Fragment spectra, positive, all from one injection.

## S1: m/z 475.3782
55.0547; 13% = C4H7+
57.0704; 9% = C4H9+
67.0546; 26% = C5H7+
69.0702; 26% = C5H9+
71.0858; 7% = C5H11+
79.0544; 13% = C6H7+
81.0700; 42% = C6H9+
83.0856; 32% = C6H11+
91.0541; 9% = C7H7+
93.0700; 26% = C7H9+
95.0856; 34% = C7H11+
97.1012; 15% = C7H13+
105.0700; 17% = C8H9+
107.0856; 24% = C8H11+
109.1013; 21% = C8H13+
111.0805; 20% = C7H11O+
119.0855; 20% = C9H11+
121.1012; 23%
123.1169; 10% = C9H15+
125.0960; 9% = C8H13O+
131.0853; 9% = C10H11+
133.1012; 14% = C10H13+
135.1168; 14% = C10H15+
145.1012; 10% = C11H13+
147.1168; 11% = C11H15+
149.1326; 9% = C11H17+
157.0860; 22% = C8H13O3+
159.1165; 9% = C12H15+
175.0966; 100% = C8H15O4+
175.1486; 8% = C13H19+
176.0999; 15%
189.1123; 10% = C9H17O4+
439.3569; 14% = C30H47O2+ (2 H2O lost)
447.3467; 7% = C28H47O4+ (C2H4 lost)
457.3721; 18%
475.3782; 45% = precursor
Identity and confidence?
Ion formula probably C30H51O4+. Retention time: 316 s.

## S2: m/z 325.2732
55.0183; 22%
55.0547; 26% = C4H7+
57.0703; 21% = C4H9+
67.0545; 59% = C5H7+
69.0702; 54% = C5H9+
71.0858; 12% = C5H11+
79.0544; 27% = C6H7+
81.0700; 100% = C6H9+
83.0492; 20%
83.0856; 78% = C6H11+
85.0648; 13% = C5H9O+
93.0699; 44% = C7H9+
95.0855; 99% = C7H11+
97.0648; 18% = C6H9O+
97.1012; 40% = C7H13+
107.0855; 51% = C8H11+
109.1012; 51% = C8H13+
119.0855; 11% = C9H11+
121.1012; 59%
123.1168; 28% = C9H15+
131.0855; 14% = C10H11+
133.1011; 12% = C10H13+
135.1168; 34% = C10H15+
137.1325; 12% = C10H17+
145.1013; 10% = C11H13+
149.0962; 18% = C10H13O+
149.1325; 32% = C11H17+
159.1168; 10% = C12H15+
163.1117; 13% = C11H15O+
167.1431; 61% = C11H19O+
181.1223; 11% = C11H17O2+
261.2576; 12%
271.2416; 14% = C20H31+ (3 H2O lost)
279.2677; 27%
289.2520; 22% = C20H33O+ (2 H2O lost)
307.2624; 86% = C20H35O2+ (H2O lost)
Identity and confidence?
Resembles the [M+H]+ spectrum of FA 20:3 (m/z 307.2632); the precursor differs by +H2O. Ion formula C20H37O3+. Reads as water added: a hydrated form, or a less dehydrated ion of the same compound. Treat the relationship as a lead only. Retention time: 316 s.

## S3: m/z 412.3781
55.0547; 16% = C4H7+
57.0704; 26% = C4H9+
67.0545; 37% = C5H7+
69.0702; 41% = C5H9+
71.0859; 70% = C5H11+
79.0543; 13% = C6H7+
81.0701; 57% = C6H9+
83.0856; 41% = C6H11+
85.1012; 13% = C6H13+
93.0699; 23% = C7H9+
95.0856; 37% = C7H11+
97.1012; 36% = C7H13+
99.0805; 49% = C6H11O+
100.1121; 29% = C6H14N+
105.0700; 13% = C8H9+
107.0856; 21% = C8H11+
109.1012; 35% = C8H13+
111.0806; 12% = C7H11O+
112.1121; 12% = C7H14N+
121.1012; 26%
123.1166; 14% = C9H15+
125.0961; 24% = C8H13O+
130.1227; 100% = C7H16NO+
133.1010; 12% = C10H13+
135.1168; 25% = C10H15+
139.1117; 18% = C9H15O+
149.1327; 17% = C11H17+
173.1173; 12% = C9H17O3+
177.1273; 33% = C12H17O+
247.2428; 12%
265.2527; 28% = C18H33O+
277.2168; 16%
282.2788; 87% = C18H36NO+
293.2103; 12%
311.2393; 17%
394.3687; 72% = C25H48NO2+ (H2O lost)
What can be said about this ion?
Ion C25H50NO3+, likely [M+H]+ of C25H49NO3; structure open. Retention time: 320 s.

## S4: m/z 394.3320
55.0547; 4% = C4H7+
57.0703; 3% = C4H9+
67.0546; 7% = C5H7+
69.0702; 8% = C5H9+
71.0859; 6% = C5H11+
79.0544; 3% = C6H7+
81.0701; 9% = C6H9+
83.0857; 6% = C6H11+
85.1012; 3% = C6H13+
86.0965; 11% = C5H12N+
89.0599; 2%
93.0699; 6% = C7H9+
95.0856; 10% = C7H11+
97.1012; 3% = C7H13+
99.0804; 4% = C6H11O+
100.1121; 14% = C6H14N+
105.0703; 2% = C8H9+
107.0856; 4% = C8H11+
109.1013; 5% = C8H13+
119.0857; 3% = C9H11+
121.1012; 4%
123.1167; 3% = C9H15+
125.0963; 2% = C8H13O+
132.1018; 7% = C6H14NO2+
135.1167; 3% = C10H15+
140.1069; 5% = C8H14NO+
147.1170; 3% = C11H15+
182.1904; 10% = C12H24N+
184.2060; 4% = C12H26N+
276.2313; 3% = C18H30NO+
277.2159; 6% = C18H29O2+
294.2424; 10% = C18H32NO2+
366.3370; 4% = C23H44NO2+ (CO lost)
376.3234; 13%
377.3037; 4% = C24H41O3+ (NH3 lost)
394.3321; 100% = precursor
Annotation?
Ion formula C24H44NO3+; adduct and structure open. Retention time: 320 s.

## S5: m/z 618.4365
55.0548; 19% = C4H7+
67.0546; 18% = C5H7+
69.0702; 10% = C5H9+
71.0858; 20% = C5H11+
79.0544; 12% = C6H7+
81.0337; 31% = C5H5O+
81.0701; 23% = C6H9+
83.0857; 34% = C6H11+
91.0543; 9% = C7H7+
93.0700; 17% = C7H9+
95.0492; 16% = C6H7O+
95.0856; 20% = C7H11+
97.1012; 22% = C7H13+
99.0805; 14% = C6H11O+
107.0858; 16% = C8H11+
109.1014; 15% = C8H13+
111.0807; 14% = C7H11O+
119.0856; 14% = C9H11+
121.1013; 12%
125.0962; 24% = C8H13O+
131.0857; 10% = C10H11+
147.1172; 11% = C11H15+
157.1014; 12% = C12H13+
175.1112; 14% = C12H15O+
192.1385; 21% = C12H18NO+
193.1225; 50% = C12H17O2+
210.1851; 12% = C13H24NO+
211.1330; 57% = C12H19O3+
290.2105; 16% = C18H28NO2+
292.2272; 12% = C18H30NO2+
293.2103; 20% = C18H29O3+
306.2054; 15% = C18H28NO3+
308.2212; 19% = C18H30NO3+
316.2272; 10% = C20H30NO2+
600.4249; 13% = C36H58NO6+ (H2O lost)
618.4364; 100% = precursor
What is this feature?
Formula C36H59NO7 ([M+H]+), rings plus double bonds: 8. No structure assigned. Retention time: 320 s.

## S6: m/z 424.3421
55.0547; 31% = C4H7+
57.0703; 29% = C4H9+
67.0546; 59% = C5H7+
69.0702; 100% = C5H9+
71.0859; 54% = C5H11+
79.0544; 19% = C6H7+
81.0700; 100% = C6H9+
83.0857; 51% = C6H11+
86.0966; 62% = C5H12N+
93.0699; 43% = C7H9+
95.0855; 85% = C7H11+
97.1012; 48% = C7H13+
99.0805; 54% = C6H11O+
100.1121; 40% = C6H14N+
105.0699; 23% = C8H9+
107.0856; 43% = C8H11+
109.1012; 77% = C8H13+
111.0807; 21% = C7H11O+
119.0856; 34% = C9H11+
121.1012; 50%
123.1169; 27% = C9H15+
133.1011; 33% = C10H13+
135.1168; 39% = C10H15+
139.1120; 37% = C9H15O+
142.1227; 50% = C8H16NO+
147.1169; 27% = C11H15+
149.1323; 30% = C11H17+
159.1492; 66%
161.1326; 22% = C12H17+
179.1433; 23% = C12H19O+
245.2263; 22% = C18H29+
263.2369; 46% = C18H31O+
277.2157; 34% = C18H29O2+
280.2632; 22% = C18H34NO+
290.2471; 33% = C19H32NO+
406.3312; 57% = C25H44NO3+ (H2O lost)
Annotation?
Ion formula probably C25H46NO4+. Retention time: 322 s.

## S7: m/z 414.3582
55.0547; 13% = C4H7+
57.0704; 20% = C4H9+
67.0546; 33% = C5H7+
69.0702; 26% = C5H9+
71.0858; 100% = C5H11+
79.0543; 9% = C6H7+
81.0701; 41% = C6H9+
83.0857; 27% = C6H11+
85.0649; 8% = C5H9O+
93.0698; 13% = C7H9+
95.0856; 31% = C7H11+
97.1013; 32% = C7H13+
99.0805; 78% = C6H11O+
105.0700; 7% = C8H9+
107.0856; 20% = C8H11+
109.1013; 21% = C8H13+
111.1169; 7% = C8H15+
113.0599; 9% = C6H9O2+
119.0856; 15% = C9H11+
121.1012; 15%
123.1168; 16% = C9H15+
125.0961; 28% = C8H13O+
133.1014; 12% = C10H13+
135.0806; 9% = C9H11O+
135.1168; 10% = C10H15+
139.1117; 9% = C9H15O+
141.1275; 13% = C9H17O+
147.1169; 9% = C11H15+
149.1329; 8% = C11H17+
153.0911; 8% = C9H13O2+
161.1325; 7% = C12H17+
203.1279; 26% = C10H19O4+
263.2363; 15%
361.3102; 12% = C24H41O2+ (2 H2O + NH3 lost)
379.3213; 38% = C24H43O3+ (H2O + NH3 lost)
397.3328; 35% = C24H45O4+ (NH3 lost)
Which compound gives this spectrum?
Ion formula C24H48NO4+; adduct and structure open. Retention time: 322 s.

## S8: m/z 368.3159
55.0547; 2% = C4H7+
58.0656; 71% = C3H8N+
60.0448; 4%
67.0545; 3% = C5H7+
69.0702; 5% = C5H9+
81.0701; 4% = C6H9+
83.0857; 5% = C6H11+
88.1122; 4%
95.0856; 5% = C7H11+
97.1012; 5% = C7H13+
104.0706; 100% = C4H10NO2+
109.1012; 3% = C8H13+
121.1012; 4%
135.1169; 3% = C10H15+
308.2942; 3%
326.3051; 8%
368.3153; 13% = precursor
Best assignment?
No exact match. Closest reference: FA 18:1 amide of norvaline ([M+H]+ 382.3316), shifted by -14.0157 (-CH2). So [M+H]+ of C22H41NO3. Probably one CH2 fewer (demethylated form or lower homolog); the site is not known. The link is tentative. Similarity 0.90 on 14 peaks. Retention time: 324 s.

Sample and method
Source given for the study: environmental samples
Instrument: Q Exactive
Preparation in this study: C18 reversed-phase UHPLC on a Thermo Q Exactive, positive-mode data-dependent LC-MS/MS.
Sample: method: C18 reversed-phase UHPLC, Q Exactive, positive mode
Project: EMP 500 Metabolomics
Tags: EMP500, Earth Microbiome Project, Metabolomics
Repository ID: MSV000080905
